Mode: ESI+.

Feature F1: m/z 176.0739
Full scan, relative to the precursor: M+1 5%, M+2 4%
53.039 7 C4H5+ (loss of C3H9NO2S)
55.055 25 C4H7+ (loss of C3H7NO2S)
58.996 37 C2H3S+ (loss of C5H11NO2)
68.983 6
70.065 5 C4H8N+ (loss of C3H6O2S)
72.081 100 C4H10N+ (loss of C3H4O2S)
73.084 5
74.007 6 C2H4NS+ (loss of C5H10O2)
76.022 8 C2H6NS+ (loss of C5H8O2)
86.991 22 C3H3OS+ (loss of C4H11NO)
87.027 90 C4H7S+ (loss of C3H7NO2)
91.054 8 C7H7+ (loss of H7NO2S)
105.001 15 C3H5O2S+ (loss of C4H9N)
113.009 14
113.043 10 C6H9S+ (loss of CH5NO2)
120.081 12
121.101 5
130.069 22 C6H12NS+ (loss of CH2O2)
131.019 30
149.027 5
159.016 9
159.047 50 C7H11O2S+ (loss of NH3)
159.078 8
176.073 50 C7H14NO2S+ precursor
Annotation: Ion C7H14NO2S+, likely [M+H]+ of C7H13NO2S; structure open. Likely class: Carboxylic acids and derivatives. Eluted at 148 s. Energy setting: 40.
Candidates for C7H13NO2S [M+H]+, with the chance of each: 2-propan-2-yl-1,3-thiazolidine-4-carboxylic acid, CC(C)C1NC(C(=O)O)CS1 0.08; 2-propyl-1,3-thiazolidine-4-carboxylic acid, CCCC1NC(C(=O)O)CS1 0.08; something else 0.84

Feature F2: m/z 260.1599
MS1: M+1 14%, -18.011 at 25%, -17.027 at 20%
57.071 6
70.066 16 C4H8N+ (loss of C7H14N2O4)
83.061 32 C4H7N2+ (loss of C7H15NO4)
84.045 69 C4H6NO+ (loss of C7H16N2O3)
84.081 23 C5H10N+ (loss of C6H12N2O4)
86.097 100 C5H12N+ (loss of C6H10N2O4)
101.072 11
129.102 10 C6H13N2O+ (loss of C5H9NO3)
132.103 21 C6H14NO2+ (loss of C5H8N2O2)
197.129 27 C10H17N2O2+ (loss of CH5NO2)
202.091 10
218.984 12
242.149 66
243.133 43
Annotation: Ion C11H22N3O4+, likely [M+H]+ of C11H21N3O4; structure open. Likely class: Carboxylic acids and derivatives. Eluted at 143 s. Energy setting: 40.
Candidates for C11H21N3O4 [M+H]+, with the chance of each: Gln-Ile, CCC(C)C(NC(=O)C(N)CCC(N)=O)C(=O)O 0.13; Gln-Leu, CC(C)CC(NC(=O)C(N)CCC(N)=O)C(=O)O 0.04; something else 0.83

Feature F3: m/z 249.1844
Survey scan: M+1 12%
70.065 6
117.070 7 C9H9+ (loss of C7H16O2)
118.078 20 C9H10+•
133.065 16 C9H9O+ (loss of C7H16O)
150.067 15 C9H10O2+•
160.125 7
161.096 100 C11H13O+ (loss of C5H12O)
162.101 9
176.121 11 C12H16O+•
222.213 4
Annotation: The ion is C16H25O2+. Eluted at 88 s. Energy setting: 40.

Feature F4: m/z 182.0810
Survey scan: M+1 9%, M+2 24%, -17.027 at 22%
77.039 5 C6H5+ (loss of C3H7NO3)
91.054 10 C7H7+ (loss of C2H5NO3)
95.049 8 C6H7O+ (loss of C3H5NO2)
105.034 100 C7H5O+ (loss of C2H7NO2)
113.964 17
119.049 12 C8H7O+ (loss of CH5NO2)
123.044 16 C7H7O2+ (loss of C2H5NO)
136.075 34 C8H10NO+ (loss of CH2O2)
137.045 10
141.958 6
147.043 6
165.054 17 C9H9O3+ (loss of NH3)
Annotation: Ion C9H12NO3+, likely [M+H]+ of C9H11NO3; structure open. Eluted at 139 s. Energy setting: 40.

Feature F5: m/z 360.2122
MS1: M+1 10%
55.054 5 C4H7+
69.070 8 C5H9+
70.029 4 C3H4NO+
70.066 24 C4H8N+
72.081 50 C4H10N+
84.045 6 C4H6NO+
84.081 14 C5H10N+
86.097 100 C5H12N+
88.040 7 C3H6NO2+
110.072 7 C5H8N3+
120.081 8 C8H10N+
129.102 10 C6H13N2O+
148.060 11 C5H10NO4+
185.165 39 C10H21N2O+ (loss of C6H9NO5)
186.168 4
213.159 37 C11H21N2O2+ (loss of C5H9NO4)
230.073 8
247.128 10
Annotation: Ion C16H30N3O6+, likely [M+H]+ of C16H29N3O6; structure open. Likely class: Polypeptides. Eluted at 149 s. Energy setting: 40.
Candidates for C16H29N3O6 [M+H]+, with the chance of each: Ile-Val-Glu, CCC(C)C(N)C(=O)NC(C(=O)NC(CCC(=O)O)C(=O)O)C(C)C 0.48; Leu-Val-Glu, CC(C)CC(N)C(=O)NC(C(=O)NC(CCC(=O)O)C(=O)O)C(C)C 0.06; Val-Ile-Glu, CCC(C)C(NC(=O)C(N)C(C)C)C(=O)NC(CCC(=O)O)C(=O)O 0.04; something else 0.42

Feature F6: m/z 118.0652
55.055 7
56.943 5
58.066 10
59.073 10
72.081 49
91.055 100 C7H7+ (loss of HCN)
118.065 92 C8H8N+ precursor
Annotation: The ion is C8H8N+. Likely class: Indoles and derivatives. Eluted at 101 s. Energy setting: 40.

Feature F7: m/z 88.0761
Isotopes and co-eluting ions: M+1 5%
55.055 8
56.050 2 C3H6N+ (loss of CH4O)
60.045 4 C2H6NO+ (loss of C2H4)
69.984 5
70.058 2
70.065 8 C4H8N+ (loss of H2O)
70.073 2
70.980 5
71.013 1
71.050 1 C4H7O+ (loss of NH3)
71.073 1
72.045 22 C3H6NO+ (loss of CH4)
73.996 1
88.076 100 C4H10NO+ precursor
Annotation: The ion is C4H10NO+. Eluted at 113 s. Energy setting: 40.
Candidates for C4H9NO [M+H]+, with the chance of each: Isobutyramide, CC(C)C(N)=O 0.34; Dimethylacetamide, CC(=O)N(C)C 0.17; Butyramide, CCCC(N)=O 0.13; 2-amino-2-methylcyclopropan-1-ol, CC1(N)CC1O 0.04; butanal oxime, CCCC=NO 0.04; something else 0.28

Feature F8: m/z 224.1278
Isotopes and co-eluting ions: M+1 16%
58.065 8 C3H8N+ (loss of C9H10O3)
60.081 6 C3H10N+ (loss of C9H8O3)
77.039 4 C6H5+ (loss of C6H13NO3)
79.055 16 C6H7+ (loss of C6H11NO3)
91.055 13 C7H7+ (loss of C5H11NO3)
93.070 48 C7H9+ (loss of C5H9NO3)
94.074 3
95.049 2 C6H7O+ (loss of C6H11NO2)
119.049 6 C8H7O+ (loss of C4H11NO2)
121.065 18 C8H9O+ (loss of C4H9NO2)
165.055 34 C9H9O3+ (loss of C3H9N)
166.058 3
210.012 2
224.128 100 C12H18NO3+ precursor
Annotation: The ion is C12H18NO3+. Eluted at 122 s. Energy setting: 40.
Candidates for C12H18NO3 [M]+, with the chance of each: tyrosine betaine, C[N+](C)(C)C(Cc1ccc(O)cc1)C(=O)O 0.10; C[N+](C)(C)CC(OC(=O)O)c1ccccc1 (in silico) 0.05; something else 0.85

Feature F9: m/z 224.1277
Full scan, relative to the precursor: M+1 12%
58.066 11 C3H8N+ (loss of C9H10O3)
60.081 6 C3H10N+ (loss of C9H8O3)
77.039 4 C6H5+ (loss of C6H13NO3)
79.055 17 C6H7+ (loss of C6H11NO3)
84.081 2 C5H10N+ (loss of C7H8O3)
91.055 14 C7H7+ (loss of C5H11NO3)
93.070 48 C7H9+ (loss of C5H9NO3)
94.074 4
95.049 4 C6H7O+ (loss of C6H11NO2)
103.054 2 C8H7+ (loss of C4H11NO3)
119.049 6 C8H7O+ (loss of C4H11NO2)
121.065 17 C8H9O+ (loss of C4H9NO2)
165.054 33 C9H9O3+ (loss of C3H9N)
166.058 4
209.012 2
210.013 3
224.128 100 C12H18NO3+ precursor
Annotation: The ion is C12H18NO3+. Eluted at 91 s. Energy setting: 40.
Candidates for C12H18NO3 [M]+, with the chance of each: tyrosine betaine, C[N+](C)(C)C(Cc1ccc(O)cc1)C(=O)O 0.10; C[N+](C)(C)CC(OC(=O)O)c1ccccc1 (in silico) 0.05; something else 0.85

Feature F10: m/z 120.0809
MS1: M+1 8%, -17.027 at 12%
91.055 5 C7H7+ (loss of CH3N)
93.070 10 C7H9+ (loss of HCN)
95.049 2
103.054 39 C8H7+ (loss of NH3)
104.058 3
120.081 100 C8H10N+ precursor
Annotation: The ion is C8H10N+. Possibly formed in the source. Eluted at 146 s. Energy setting: 40.

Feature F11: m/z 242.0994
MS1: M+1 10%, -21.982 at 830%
69.070 2 C5H9+ (loss of C4H8NNaO5)
70.066 11 C4H8N+ (loss of C5H9NaO5)
72.081 3 C4H10N+ (loss of C5H7NaO5)
83.061 8
84.044 6 C4H6NO+ (loss of C5H11NaO4)
84.081 3 C5H10N+ (loss of C4H7NaO5)
86.097 13 C5H12N+ (loss of C4H5NaO5)
112.036 3 C3H7NNaO2+ (loss of C6H10O3)
132.101 3
153.052 4 C6H10NaO3+ (loss of C3H7NO2)
197.129 3
215.747 3
218.983 8
224.088 6
224.139 2
242.099 100 C9H17NNaO5+ precursor
Annotation: Ion C9H17NNaO5+, likely [M+Na]+ of C9H17NO5; structure open. Eluted at 146 s. Energy setting: 40.
Candidates for C9H17NO5 [M+Na]+, with the chance of each: pantothenic acid, CC(C)(CO)C(O)C(=O)NCCC(=O)O 0.42; something else 0.58

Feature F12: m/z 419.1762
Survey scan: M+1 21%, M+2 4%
86.097 100 C5H12N+
127.050 13 C5H7N2O2+
240.135 4 C11H18N3O3+ (loss of C5H9NO6)
247.129 20 C10H19N2O5+ (loss of C6H8N2O4)
286.136 10
Annotation: Ion C16H27N4O9+, likely [M+H]+ of C16H26N4O9; structure open. Likely class: Polypeptides. Eluted at 131 s. Energy setting: 40.
Candidates for C16H26N4O9 [M+H]+, with the chance of each: CC(C)CC(NC(=O)C(CC(=O)O)NC(=O)CN)C(=O)NC(CC(=O)O)C(=O)O (in silico) 0.07; CC(C)CC(NC(=O)CNC(=O)C(N)CC(=O)O)C(=O)NC(CC(=O)O)C(=O)O (in silico) 0.04; CCC(C)C(NC(=O)C(CC(=O)O)NC(=O)CN)C(=O)NC(CC(=O)O)C(=O)O (in silico) 0.03; something else 0.86

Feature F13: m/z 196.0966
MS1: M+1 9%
70.066 5
91.054 24 C7H7+ benzyl/tropylium
119.049 26 C8H7O+ (loss of C2H7NO2)
120.081 7
136.076 100 C8H10NO+ tyrosine immonium
137.059 50 C8H9O2+ (loss of C2H5NO)
137.079 7
138.063 4
147.043 12
179.070 31 C10H11O3+ (loss of NH3)
196.097 7 C10H14NO3+ precursor
Annotation: Level 2: Tyrosine methyl ester | C10H13NO3 | [M+H]+ | C(c1ccc(O)cc1)C(N)C(=O)OC. Compound class: Organic acids and derivatives / Carboxylic acids and derivatives. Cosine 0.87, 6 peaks. Eluted at 147 s. Energy setting: 40.

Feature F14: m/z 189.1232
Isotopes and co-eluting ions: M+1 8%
68.983 8
86.097 100 C5H12N+ (loss of C3H5NO3)
86.993 13
87.101 5
105.003 11
132.102 56 C6H14NO2+ (loss of C2H3NO)
143.118 35 C7H15N2O+ (loss of CH2O2)
147.050 5
189.125 5 C8H17N2O3+ precursor
Annotation: Ion C8H17N2O3+, likely [M+H]+ of C8H16N2O3; structure open. Likely class: Carboxylic acids and derivatives. Eluted at 147 s. Energy setting: 40.
Candidates for C8H16N2O3 [M+H]+, with the chance of each: Gly-Ile, CCC(C)C(NC(=O)CN)C(=O)O 0.15; Gly-Leu, CC(C)CC(NC(=O)CN)C(=O)O 0.12; something else 0.73

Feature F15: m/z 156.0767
83.061 9 C4H7N2+ from *Cc1cnc[nH]1
95.060 7 C5H7N2+ (loss of CH3NO2)
97.065 7
110.071 100 C5H8N3+ histidine immonium
111.074 5
138.963 8
139.031 4
156.077 19 C6H10N3O2+ precursor
Annotation: histidine, C6H9N3O2, [M+H]+, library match (level 2). SMILES C(N)(Cc1cnc[nH]1)C(=O)O. (Organic acids and derivatives / Carboxylic acids and derivatives). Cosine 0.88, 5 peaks. Eluted at 88 s. Energy setting: 40.

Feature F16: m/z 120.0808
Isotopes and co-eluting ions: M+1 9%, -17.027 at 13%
91.055 4 C7H7+ (loss of CH3N)
93.070 10 C7H9+ (loss of HCN)
103.054 41 C8H7+ (loss of NH3)
104.058 3
120.081 100 C8H10N+ precursor
Annotation: The ion is C8H10N+. Possibly formed in the source. Eluted at 103 s. Energy setting: 40.

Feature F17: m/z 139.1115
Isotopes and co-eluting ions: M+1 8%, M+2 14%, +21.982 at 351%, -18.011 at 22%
69.034 91 C4H5O+ (loss of C5H10)
83.050 28 C5H7O+ (loss of C4H8)
93.071 25
97.065 35 C6H9O+ (loss of C3H6)
111.969 32
116.971 34
121.029 34
139.112 100 C9H15O+ precursor
Annotation: The ion is C9H15O+. Eluted at 129 s. Energy setting: 40.
Candidates for C9H14O [M+H]+, with the chance of each: Isophorone, CC1=CC(=O)CC(C)(C)C1 0.21; nona-1,3-dien-1-one, CCCCCC=CC=C=O 0.03; Nona-2,5-dien-4-one, CC=CC(=O)C=CCCC 0.03; something else 0.73

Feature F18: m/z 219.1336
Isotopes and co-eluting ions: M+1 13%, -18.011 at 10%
60.045 100 C2H6NO+ (loss of C7H13NO3)
86.097 65 C5H12N+ (loss of C4H7NO4)
90.056 11 C3H8NO2+ (loss of C6H11NO2)
131.019 6
132.102 59 C6H14NO2+ (loss of C3H5NO2)
135.947 5
173.128 34 C8H17N2O2+ (loss of CH2O2)
177.025 5
201.125 8
203.145 7
205.159 9
219.133 21 C9H19N2O4+ precursor
Annotation: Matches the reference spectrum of Serylleucine. Formula C9H18N2O4, ion [M+H]+, structure CC(C)CC(NC(=O)C(N)CO)C(=O)O. A positional isomer or stereoisomer could give the same spectrum. (Organic acids and derivatives / Carboxylic acids and derivatives). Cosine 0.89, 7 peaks. Eluted at 132 s. Energy setting: 40.

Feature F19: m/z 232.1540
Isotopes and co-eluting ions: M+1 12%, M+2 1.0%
60.081 9 C3H10N+ (loss of C8H12O4)
85.029 100 C4H5O2+ (loss of C7H17NO2)
173.081 12 C8H13O4+ (loss of C3H9N)
232.154 48 C11H22NO4+ precursor
Annotation: CAR 4:0, C11H21NO4, [M+H]+ (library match). (acylcarnitine). Eluted at 144 s. Energy setting: 40.

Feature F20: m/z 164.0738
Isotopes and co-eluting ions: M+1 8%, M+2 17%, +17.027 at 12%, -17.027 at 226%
56.050 100 C3H6N+ (loss of C3H8O2S)
57.070 5
61.011 53 C2H5S+ (loss of C4H9NO2)
68.983 13
79.055 6
86.993 34
87.026 12 C4H7S+ (loss of C2H7NO2)
88.039 11 C3H6NO2+ (loss of C3H8S)
91.054 11
95.049 23
104.053 97 C4H10NS+ (loss of C2H4O2)
105.003 24
109.101 7
116.071 18 C5H10NO2+ (loss of CH4S)
119.049 24
123.044 50
134.032 7
136.048 13
147.048 62 C6H11O2S+ (loss of NH3)
164.074 19 C6H14NO2S+ precursor
Annotation: Formula C6H13NO2S, ion [M+H]+. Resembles Methionine methyl ester (CSCCC(N)C(=O)OC) but not peak for peak; possibly an isomer. Compound class: Organic acids and derivatives / Carboxylic acids and derivatives. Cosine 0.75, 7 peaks. Eluted at 86 s. Energy setting: 40.

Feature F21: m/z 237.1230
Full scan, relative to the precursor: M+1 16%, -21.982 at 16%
70.066 13 C4H8N+ (loss of C8H9NO3)
86.097 8 C5H12N+ (loss of C7H5NO3)
120.081 100 C8H10N+ (loss of C4H7NO3)
121.084 7
237.127 9
Annotation: Ion C12H17N2O3+, likely [M+H]+ of C12H16N2O3; structure open. Likely class: Carboxylic acids and derivatives. Eluted at 146 s. Energy setting: 40.

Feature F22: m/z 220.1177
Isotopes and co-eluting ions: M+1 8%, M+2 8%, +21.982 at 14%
57.070 7 C4H9+ (loss of C5H9NO5)
59.050 4 C3H7O+ (loss of C6H11NO4)
67.055 5 C5H7+ (loss of C4H11NO5)
69.070 5 C5H9+ (loss of C4H9NO5)
70.029 6 C3H4NO+ (loss of C6H14O4)
72.045 14 C3H6NO+ (loss of C6H12O4)
85.065 8 C5H9O+ (loss of C4H9NO4)
90.055 100 C3H8NO2+ (loss of C6H10O3)
95.050 5 C6H7O+ (loss of C3H11NO4)
98.024 16 C4H4NO2+ (loss of C5H14O3)
103.076 7 C5H11O2+ from *C(O)C(C)(C)CO
116.035 13 C4H6NO3+ from *C(=O)NCCC(=O)O
124.076 16 C7H10NO+ (loss of C2H8O4)
142.086 8 C7H12NO2+ (loss of C2H6O3)
184.097 25 C9H14NO3+ (loss of 2 H2O)
202.107 38 C9H16NO4+ (loss of H2O)
203.110 4
220.118 66 C9H18NO5+ precursor
Annotation: [M+H]+, C9H17NO5, CC(C)(CO)C(O)C(=O)NCCC(=O)O, pantothenic acid [level 2]. Compound class: Organooxygen compounds. Eluted at 147 s. Energy setting: 40.

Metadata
Source: Homo sapiens
MS platform: Thermo Q Exactive HF-X Orbitrap
Material: gastric cancer cells
Method: positive ion mode
Genotype: ESRP1 knockdown (shRNA)
Strain: SNU-668 Erastin-resistant
Sample: sample source: siESRP1_1; treatment: Knockout
Data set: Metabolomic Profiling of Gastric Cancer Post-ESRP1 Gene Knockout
